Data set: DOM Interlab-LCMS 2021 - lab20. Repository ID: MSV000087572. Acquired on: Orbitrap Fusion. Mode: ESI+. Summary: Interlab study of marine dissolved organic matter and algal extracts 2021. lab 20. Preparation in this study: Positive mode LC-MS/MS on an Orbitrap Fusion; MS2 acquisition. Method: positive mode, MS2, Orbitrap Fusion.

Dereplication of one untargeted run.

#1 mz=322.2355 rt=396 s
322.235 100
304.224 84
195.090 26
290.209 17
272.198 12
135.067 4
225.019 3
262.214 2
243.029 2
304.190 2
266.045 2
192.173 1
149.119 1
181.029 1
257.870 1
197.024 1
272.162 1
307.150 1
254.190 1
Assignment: Likely formula C19H31NO3 ([M+H]+, ion C19H32NO3+). Estimated probability 0.93.
Assigned peaks: m/z 322.235 C19H32NO3+ (precursor); m/z 304.224 C19H30NO2+ loss of H2O; m/z 290.209 C18H28NO2+ loss of CH4O; m/z 272.198 C18H26NO+ loss of CH6O2
Chance of each structure for C19H31NO3 [M+H]+: 9% Penicolinate D, COC(=O)c1ccc(CCCCCCCCCCC(C)O)cn1; 3% CCCCCCCCC1CCC(O)c2[nH]c(C)c(OC)c(=O)c21; 88% something else

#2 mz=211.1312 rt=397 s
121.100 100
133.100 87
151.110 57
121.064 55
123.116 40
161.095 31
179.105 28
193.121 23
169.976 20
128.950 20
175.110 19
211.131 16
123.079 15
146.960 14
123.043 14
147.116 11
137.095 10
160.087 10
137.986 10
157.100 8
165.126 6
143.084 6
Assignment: Composition C12H19O3+; not identified further. Estimated probability 1.00.
Assigned peaks: m/z 211.131 C12H19O3+ (precursor); m/z 193.121 C12H17O2+ loss of H2O; m/z 179.105 C11H15O2+ loss of CH4O; m/z 175.110 C12H15O+ loss of 2 H2O; m/z 165.126 C11H17O+ loss of CH2O2; m/z 161.095 C11H13O+ loss of CH6O2; m/z 157.100 C12H13+ loss of 3 H2O; m/z 151.110 C10H15O+ loss of C2H4O2; m/z 147.116 C11H15+ loss of CH2O2 + H2O; m/z 143.084 C11H11+ loss of CH8O3; m/z 137.095 C9H13O+ loss of C3H6O2; m/z 133.100 C10H13+ loss of C2H6O3; m/z 123.116 C9H15+ loss of C3H4O3; m/z 123.079 C8H11O+ loss of C4H8O2; m/z 123.043 C7H7O2+ loss of C5H12O; m/z 121.100 C9H13+ loss of C3H6O3; m/z 121.064 C8H9O+ loss of C4H10O2

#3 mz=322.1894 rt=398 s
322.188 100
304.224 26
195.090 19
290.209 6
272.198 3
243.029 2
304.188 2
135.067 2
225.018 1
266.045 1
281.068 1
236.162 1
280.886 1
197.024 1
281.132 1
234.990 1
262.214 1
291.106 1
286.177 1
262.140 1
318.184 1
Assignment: No confident match or formula.

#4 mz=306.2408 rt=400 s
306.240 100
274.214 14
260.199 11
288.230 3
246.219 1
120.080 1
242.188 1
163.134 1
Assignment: Composition C19H32NO2+; not identified further. Estimated probability 1.00.
Assigned peaks: m/z 306.240 C19H32NO2+ (precursor); m/z 288.230 C19H30NO+ loss of H2O; m/z 274.214 C18H28NO+ loss of CH4O; m/z 260.199 C17H26NO+ loss of C2H6O; m/z 246.219 C17H28N+ loss of C2H4O2; m/z 242.188 C17H24N+ loss of C2H8O2; m/z 120.080 C8H10N+ loss of C11H22O2

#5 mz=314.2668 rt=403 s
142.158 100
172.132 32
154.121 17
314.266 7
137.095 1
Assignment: Composition C18H36NO3+; not identified further. Estimated probability 0.99.
Assigned peaks: m/z 314.266 C18H36NO3+ (precursor); m/z 172.132 C9H18NO2+ loss of C9H18O; m/z 154.121 C9H16NO+ loss of C9H20O2; m/z 142.158 C9H20N+ loss of C9H16O3

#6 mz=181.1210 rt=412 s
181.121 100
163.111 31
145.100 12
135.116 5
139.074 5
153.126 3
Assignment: Composition C11H17O2+; not identified further. Estimated probability 1.00.
Assigned peaks: m/z 181.121 C11H17O2+ (precursor); m/z 163.111 C11H15O+ loss of H2O; m/z 153.126 C10H17O+ loss of CO; m/z 145.100 C11H13+ loss of 2 H2O; m/z 139.074 C8H11O2+ loss of C3H6; m/z 135.116 C10H15+ loss of CH2O2

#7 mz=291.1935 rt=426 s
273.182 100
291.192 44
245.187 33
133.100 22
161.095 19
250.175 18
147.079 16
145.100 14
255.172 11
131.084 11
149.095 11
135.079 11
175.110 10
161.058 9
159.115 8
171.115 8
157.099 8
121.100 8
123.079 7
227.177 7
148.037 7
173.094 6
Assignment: Composition C18H27O3+; not identified further. Estimated probability 1.00.
Assigned peaks: m/z 291.192 C18H27O3+ (precursor); m/z 273.182 C18H25O2+ loss of H2O; m/z 255.172 C18H23O+ loss of 2 H2O; m/z 245.187 C17H25O+ loss of CH2O2; m/z 227.177 C17H23+ loss of CH2O2 + H2O; m/z 175.110 C12H15O+ loss of C6H12O2; m/z 173.094 C12H13O+ loss of C6H14O2; m/z 171.115 C13H15+ loss of C5H12O3; m/z 161.095 C11H13O+ loss of C7H14O2; m/z 161.058 C10H9O2+ loss of C8H18O; m/z 159.115 C12H15+ loss of C6H12O3; m/z 157.099 C12H13+ loss of C6H14O3; m/z 149.095 C10H13O+ loss of C8H14O2; m/z 147.079 C10H11O+ loss of C8H16O2; m/z 145.100 C11H13+ loss of C7H14O3; m/z 135.079 C9H11O+ loss of C9H16O2; m/z 133.100 C10H13+ loss of C8H14O3; m/z 131.084 C10H11+ loss of C8H16O3; m/z 123.079 C8H11O+ loss of C10H16O2; m/z 121.100 C9H13+ loss of C9H14O3

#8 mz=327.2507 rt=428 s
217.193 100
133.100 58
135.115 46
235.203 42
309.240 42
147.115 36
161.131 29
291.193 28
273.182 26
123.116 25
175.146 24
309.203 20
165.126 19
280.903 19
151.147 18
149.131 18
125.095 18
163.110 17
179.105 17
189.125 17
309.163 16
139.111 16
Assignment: Composition C19H35O4+; not identified further. Estimated probability 0.99.
Assigned peaks: m/z 309.240 C19H33O3+ loss of H2O; m/z 235.203 C16H27O+ loss of C3H8O3; m/z 217.193 C16H25+ loss of C3H10O4; m/z 179.105 C11H15O2+ loss of C8H20O2; m/z 175.146 C13H19+ loss of C6H16O4; m/z 165.126 C11H17O+ loss of C8H18O3; m/z 163.110 C11H15O+ loss of C8H20O3; m/z 161.131 C12H17+ loss of C7H18O4; m/z 151.147 C11H19+ loss of C8H16O4; m/z 149.131 C11H17+ loss of C8H18O4; m/z 147.115 C11H15+ loss of C8H20O4; m/z 139.111 C9H15O+ loss of C10H20O3; m/z 135.115 C10H15+ loss of C9H20O4; m/z 133.100 C10H13+ loss of C9H22O4; m/z 125.095 C8H13O+; m/z 123.116 C9H15+

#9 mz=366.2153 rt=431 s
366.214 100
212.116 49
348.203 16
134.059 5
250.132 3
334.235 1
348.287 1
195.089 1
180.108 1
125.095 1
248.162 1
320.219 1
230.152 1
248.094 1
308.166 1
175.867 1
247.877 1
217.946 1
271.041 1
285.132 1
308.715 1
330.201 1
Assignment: Likely formula C22H27N3O2 ([M+H]+, ion C22H28N3O2+). Class: Benzene and substituted derivatives. Estimated probability 0.85.
Assigned peaks: m/z 366.214 C22H28N3O2+ (precursor); m/z 348.203 C22H26N3O+ loss of H2O; m/z 250.132 C16H16N3+ loss of C6H12O2; m/z 212.116 C13H14N3+ loss of C9H14O2; m/z 134.059 C8H8NO+

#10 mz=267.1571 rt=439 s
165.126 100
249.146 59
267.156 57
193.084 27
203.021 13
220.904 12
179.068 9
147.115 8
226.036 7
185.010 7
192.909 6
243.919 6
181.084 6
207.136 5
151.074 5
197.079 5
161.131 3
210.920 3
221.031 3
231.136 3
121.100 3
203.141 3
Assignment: Composition C15H23O4+; not identified further. Estimated probability 1.00.
Assigned peaks: m/z 267.156 C15H23O4+ (precursor); m/z 249.146 C15H21O3+ loss of H2O; m/z 207.136 C13H19O2+ loss of C2H4O2; m/z 197.079 C10H13O4+ loss of C5H10; m/z 193.084 C11H13O3+ loss of C4H10O; m/z 181.084 C10H13O3+ loss of C5H10O; m/z 179.068 C10H11O3+ loss of C5H12O; m/z 165.126 C11H17O+ loss of C4H6O3; m/z 151.074 C9H11O2+ loss of C6H12O2; m/z 147.115 C11H15+ loss of C4H8O4

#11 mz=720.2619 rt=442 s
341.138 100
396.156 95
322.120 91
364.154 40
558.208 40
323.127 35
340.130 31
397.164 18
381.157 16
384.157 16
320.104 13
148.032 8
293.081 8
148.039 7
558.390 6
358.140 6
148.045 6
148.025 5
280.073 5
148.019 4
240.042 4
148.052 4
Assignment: No annotation.

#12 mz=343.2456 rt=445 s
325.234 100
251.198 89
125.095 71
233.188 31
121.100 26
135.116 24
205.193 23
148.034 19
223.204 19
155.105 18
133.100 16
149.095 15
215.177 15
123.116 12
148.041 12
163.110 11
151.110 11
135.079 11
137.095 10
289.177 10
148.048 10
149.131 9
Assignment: Likely formula C19H34O5 ([M+H]+, ion C19H35O5+). Estimated probability 0.73.
Assigned peaks: m/z 325.234 C19H33O4+ loss of H2O; m/z 251.198 C16H27O2+ loss of C3H8O3; m/z 233.188 C16H25O+ loss of C3H10O4; m/z 223.204 C15H27O+ loss of C4H8O4; m/z 215.177 C16H23+ loss of C3H12O5; m/z 205.193 C15H25+ loss of C4H10O5; m/z 163.110 C11H15O+ loss of C8H20O4; m/z 155.105 C9H15O2+ loss of C10H20O3; m/z 151.110 C10H15O+ loss of C9H20O4; m/z 149.131 C11H17+ loss of C8H18O5; m/z 149.095 C10H13O+ loss of C9H22O4; m/z 137.095 C9H13O+; m/z 135.116 C10H15+; m/z 135.079 C9H11O+; m/z 133.100 C10H13+; m/z 125.095 C8H13O+; m/z 123.116 C9H15+; m/z 121.100 C9H13+

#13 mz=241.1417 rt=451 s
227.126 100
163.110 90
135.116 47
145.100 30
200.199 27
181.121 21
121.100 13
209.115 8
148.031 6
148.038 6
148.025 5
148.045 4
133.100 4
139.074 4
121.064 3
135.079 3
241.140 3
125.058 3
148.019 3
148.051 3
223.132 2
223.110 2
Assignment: Likely formula C13H20O4 ([M+H]+, ion C13H21O4+). Estimated probability 0.86.
Assigned peaks: m/z 241.140 C13H21O4+ (precursor); m/z 227.126 C12H19O4+ loss of CH2; m/z 209.115 C12H17O3+ loss of CH4O; m/z 181.121 C11H17O2+ loss of C2H4O2; m/z 163.110 C11H15O+ loss of C2H6O3; m/z 145.100 C11H13+ loss of C2H8O4; m/z 135.116 C10H15+ loss of C3H6O4; m/z 133.100 C10H13+ loss of C3H8O4; m/z 121.100 C9H13+ loss of C4H8O4

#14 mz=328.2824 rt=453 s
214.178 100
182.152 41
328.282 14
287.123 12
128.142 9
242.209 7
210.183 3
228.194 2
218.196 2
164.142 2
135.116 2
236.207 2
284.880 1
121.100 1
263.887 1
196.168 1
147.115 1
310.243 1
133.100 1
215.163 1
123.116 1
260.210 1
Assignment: Composition C19H38NO3+; not identified further. Estimated probability 0.97.
Assigned peaks: m/z 328.282 C19H38NO3+ (precursor); m/z 242.209 C14H28NO2+ loss of C5H10O; m/z 214.178 C12H24NO2+ loss of C7H14O; m/z 182.152 C11H20NO+ loss of C8H18O2; m/z 128.142 C8H18N+

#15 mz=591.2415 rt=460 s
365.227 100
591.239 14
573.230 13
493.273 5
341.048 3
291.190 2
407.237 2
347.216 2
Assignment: Not annotated.

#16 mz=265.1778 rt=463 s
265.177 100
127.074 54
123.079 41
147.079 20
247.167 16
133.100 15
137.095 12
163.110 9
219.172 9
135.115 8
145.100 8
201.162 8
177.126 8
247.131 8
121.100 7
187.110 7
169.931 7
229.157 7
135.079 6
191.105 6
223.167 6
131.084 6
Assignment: Composition C16H25O3+; not identified further. Estimated probability 1.00.
Assigned peaks: m/z 265.177 C16H25O3+ (precursor); m/z 247.167 C16H23O2+ loss of H2O; m/z 229.157 C16H21O+ loss of 2 H2O; m/z 223.167 C14H23O2+ loss of C2H2O; m/z 219.172 C15H23O+ loss of CH2O2; m/z 201.162 C15H21+ loss of CH2O2 + H2O; m/z 191.105 C12H15O2+ loss of C4H10O; m/z 187.110 C13H15O+ loss of C3H10O2; m/z 177.126 C12H17O+ loss of C4H8O2; m/z 163.110 C11H15O+ loss of C5H10O2; m/z 147.079 C10H11O+ loss of C6H14O2; m/z 145.100 C11H13+ loss of C5H12O3; m/z 137.095 C9H13O+ loss of C7H12O2; m/z 135.115 C10H15+ loss of C6H10O3; m/z 135.079 C9H11O+ loss of C7H14O2; m/z 133.100 C10H13+ loss of C6H12O3; m/z 131.084 C10H11+ loss of C6H14O3; m/z 127.074 C7H11O2+ loss of C9H14O; m/z 123.079 C8H11O+ loss of C8H14O2; m/z 121.100 C9H13+ loss of C7H12O3

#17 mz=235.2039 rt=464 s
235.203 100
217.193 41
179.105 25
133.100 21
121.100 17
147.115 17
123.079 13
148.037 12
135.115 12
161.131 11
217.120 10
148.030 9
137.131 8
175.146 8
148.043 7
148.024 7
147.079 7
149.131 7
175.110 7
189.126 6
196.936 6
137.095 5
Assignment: Composition C16H27O+; not identified further. Estimated probability 0.98.
Assigned peaks: m/z 235.203 C16H27O+ (precursor); m/z 217.193 C16H25+ loss of H2O; m/z 175.146 C13H19+ loss of C3H8O; m/z 161.131 C12H17+ loss of C4H10O; m/z 149.131 C11H17+ loss of C5H10O; m/z 147.115 C11H15+ loss of C5H12O; m/z 137.131 C10H17+ loss of C6H10O; m/z 137.095 C9H13O+ loss of C7H14; m/z 135.115 C10H15+ loss of C6H12O; m/z 133.100 C10H13+ loss of C6H14O; m/z 123.079 C8H11O+ loss of C8H16; m/z 121.100 C9H13+ loss of C7H14O
Chance of each structure for C16H26O [M+H]+: 10% CC1CC(C)(C)C2=C(CC3(C)OC3C2)C1(C)C; 90% something else

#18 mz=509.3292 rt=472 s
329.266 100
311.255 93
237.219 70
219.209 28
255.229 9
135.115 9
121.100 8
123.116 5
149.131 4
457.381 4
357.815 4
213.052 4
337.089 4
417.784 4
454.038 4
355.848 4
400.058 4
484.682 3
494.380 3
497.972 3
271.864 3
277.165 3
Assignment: Likely formula C25H48O10 ([M+H]+, ion C25H49O10+). Estimated probability 0.96.
Assigned peaks: m/z 329.266 C19H37O4+ loss of C6H12O6; m/z 311.255 C19H35O3+ loss of C6H14O7; m/z 255.229 C16H31O2+; m/z 237.219 C16H29O+; m/z 219.209 C16H27+; m/z 149.131 C11H17+; m/z 135.115 C10H15+; m/z 123.116 C9H15+; m/z 121.100 C9H13+

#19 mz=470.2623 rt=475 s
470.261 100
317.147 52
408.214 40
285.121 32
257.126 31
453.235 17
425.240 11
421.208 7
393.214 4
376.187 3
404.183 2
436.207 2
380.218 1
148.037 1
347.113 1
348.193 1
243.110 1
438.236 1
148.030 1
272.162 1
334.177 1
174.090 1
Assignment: Composition C26H36N3O5+; not identified further. Estimated probability 0.92.
Assigned peaks: m/z 470.261 C26H36N3O5+ (precursor); m/z 453.235 C26H33N2O5+ loss of NH3; m/z 425.240 C25H33N2O4+ loss of CH3NO; m/z 421.208 C25H29N2O4+ loss of CH7NO; m/z 408.214 C25H30NO4+ loss of CH6N2O; m/z 393.214 C24H29N2O3+ loss of C2H7NO2; m/z 376.187 C24H26NO3+ loss of C2H10N2O2; m/z 317.147 C17H21N2O4+ loss of C9H15NO; m/z 285.121 C16H17N2O3+ loss of C10H19NO2; m/z 257.126 C15H17N2O2+

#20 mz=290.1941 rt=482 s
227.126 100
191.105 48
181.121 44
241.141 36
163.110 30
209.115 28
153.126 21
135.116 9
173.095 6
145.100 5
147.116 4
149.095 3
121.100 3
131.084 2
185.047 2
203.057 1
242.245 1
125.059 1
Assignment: Likely formula C14H24O5 ([M+NH4]+, ion C14H28NO5+). Estimated probability 0.99.
Assigned peaks: m/z 241.141 C13H21O4+ loss of CH7NO; m/z 227.126 C12H19O4+ loss of C2H9NO; m/z 209.115 C12H17O3+ loss of C2H11NO2; m/z 191.105 C12H15O2+ loss of C2H13NO3; m/z 181.121 C11H17O2+ loss of C3H11NO3; m/z 173.095 C12H13O+ loss of C2H15NO4; m/z 163.110 C11H15O+ loss of C3H13NO4; m/z 153.126 C10H17O+ loss of C4H11NO4; m/z 145.100 C11H13+ loss of C3H15NO5; m/z 135.116 C10H15+ loss of C4H13NO5

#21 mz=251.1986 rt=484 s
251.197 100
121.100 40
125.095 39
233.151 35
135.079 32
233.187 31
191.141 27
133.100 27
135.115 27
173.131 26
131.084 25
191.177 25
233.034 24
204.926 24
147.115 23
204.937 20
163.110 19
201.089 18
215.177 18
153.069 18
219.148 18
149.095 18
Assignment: Composition C16H27O2+; not identified further. Estimated probability 1.00.
Assigned peaks: m/z 251.197 C16H27O2+ (precursor); m/z 233.187 C16H25O+ loss of H2O; m/z 215.177 C16H23+ loss of 2 H2O; m/z 191.177 C14H23+ loss of C2H4O2; m/z 191.141 C13H19O+ loss of C3H8O; m/z 173.131 C13H17+ loss of C3H10O2; m/z 163.110 C11H15O+ loss of C5H12O; m/z 149.095 C10H13O+ loss of C6H14O; m/z 147.115 C11H15+ loss of C5H12O2; m/z 135.115 C10H15+ loss of C6H12O2; m/z 135.079 C9H11O+ loss of C7H16O; m/z 133.100 C10H13+ loss of C6H14O2; m/z 131.084 C10H11+ loss of C6H16O2; m/z 125.095 C8H13O+ loss of C8H14O; m/z 121.100 C9H13+ loss of C7H14O2

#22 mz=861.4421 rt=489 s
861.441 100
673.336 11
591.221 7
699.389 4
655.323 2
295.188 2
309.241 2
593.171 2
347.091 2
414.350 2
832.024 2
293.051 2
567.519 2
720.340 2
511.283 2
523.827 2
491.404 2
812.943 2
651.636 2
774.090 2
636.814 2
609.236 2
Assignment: No annotation.

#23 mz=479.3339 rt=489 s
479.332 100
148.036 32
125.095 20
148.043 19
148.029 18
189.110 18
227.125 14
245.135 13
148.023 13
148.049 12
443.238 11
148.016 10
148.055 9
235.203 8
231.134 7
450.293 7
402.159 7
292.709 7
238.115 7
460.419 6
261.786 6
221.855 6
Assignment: No annotation.

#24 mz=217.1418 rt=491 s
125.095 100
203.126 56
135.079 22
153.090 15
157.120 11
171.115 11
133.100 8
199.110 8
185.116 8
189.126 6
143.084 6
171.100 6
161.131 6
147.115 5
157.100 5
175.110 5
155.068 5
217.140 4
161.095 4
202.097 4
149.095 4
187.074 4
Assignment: Likely formula C11H20O4 ([M+H]+, ion C11H21O4+). Class: Fatty Acyls. Estimated probability 0.98.
Assigned peaks: m/z 217.140 C11H21O4+ (precursor); m/z 203.126 C10H19O4+ loss of CH2; m/z 185.116 C10H17O3+ loss of CH4O; m/z 171.100 C9H15O3+ loss of C2H6O; m/z 157.120 C9H17O2+ loss of C2H4O2; m/z 155.068 C8H11O3+ loss of C3H10O; m/z 153.090 C9H13O2+ loss of C2H8O2; m/z 135.079 C9H11O+ loss of C2H10O3; m/z 133.100 C10H13+ loss of CH8O4; m/z 125.095 C8H13O+ loss of C3H8O3
Chance of each structure for C11H20O4 [M+H]+: 46% Dimethyl azelate, COC(=O)CCCCCCCC(=O)OC; 8% Undecanedioic acid, O=C(O)CCCCCCCCCC(=O)O; 5% 10-Methoxy-10-oxodecanoic acid, COC(=O)CCCCCCCCC(=O)O; 41% something else

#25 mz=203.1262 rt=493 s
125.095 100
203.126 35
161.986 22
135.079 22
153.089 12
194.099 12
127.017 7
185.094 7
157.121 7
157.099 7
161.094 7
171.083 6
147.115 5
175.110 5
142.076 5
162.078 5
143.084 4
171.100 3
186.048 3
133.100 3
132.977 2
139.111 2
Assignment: Composition C10H19O4+; not identified further. This ion alone may not settle the call. Estimated probability 0.96.
Assigned peaks: m/z 203.126 C10H19O4+ (precursor); m/z 157.121 C9H17O2+ loss of CH2O2; m/z 153.089 C9H13O2+ loss of CH6O2; m/z 135.079 C9H11O+ loss of CH8O3; m/z 125.095 C8H13O+ loss of C2H6O3
